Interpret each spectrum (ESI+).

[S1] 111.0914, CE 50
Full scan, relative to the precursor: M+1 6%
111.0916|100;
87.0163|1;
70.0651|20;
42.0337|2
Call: Ion formula C6H11N2+; adduct and structure open. (p = 0.99). Retention 2 s.

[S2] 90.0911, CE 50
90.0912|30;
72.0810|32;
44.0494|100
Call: Ion C4H12NO+, likely [M+H]+ of C4H11NO; structure open. (p = 0.99). Retention 7 s.
Possible structures for C4H11NO [M+H]+ (probability): Dimethylethanolamine, CN(C)CCO 0.38; 2-(ethylamino)ethanol, CCNCCO 0.12; 3-(methylamino)propan-1-ol, CNCCCO 0.04; something else 0.46

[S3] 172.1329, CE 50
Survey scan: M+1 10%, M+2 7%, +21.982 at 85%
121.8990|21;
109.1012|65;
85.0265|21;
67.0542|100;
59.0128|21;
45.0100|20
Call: Ion formula C9H18NO2+; adduct and structure open. (p = 0.97). Retention 8 s.

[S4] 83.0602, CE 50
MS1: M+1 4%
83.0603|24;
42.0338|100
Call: Ion formula C4H7N2+; adduct and structure open. (p = 1.00). Retention 8 s.

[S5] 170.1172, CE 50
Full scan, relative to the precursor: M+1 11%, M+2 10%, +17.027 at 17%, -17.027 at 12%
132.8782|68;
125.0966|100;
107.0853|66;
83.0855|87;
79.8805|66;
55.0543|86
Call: Ion formula C9H16NO2+; adduct and structure open. (p = 0.98). Retention 10 s.

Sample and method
Species: Homo sapiens (uninfected)
Mass spectrometer: Thermo Orbitrap Exploris 240
Health: uninfected
Time: 12 h
Material: red blood cells
Treatment: vehicle (DMSO)
Sample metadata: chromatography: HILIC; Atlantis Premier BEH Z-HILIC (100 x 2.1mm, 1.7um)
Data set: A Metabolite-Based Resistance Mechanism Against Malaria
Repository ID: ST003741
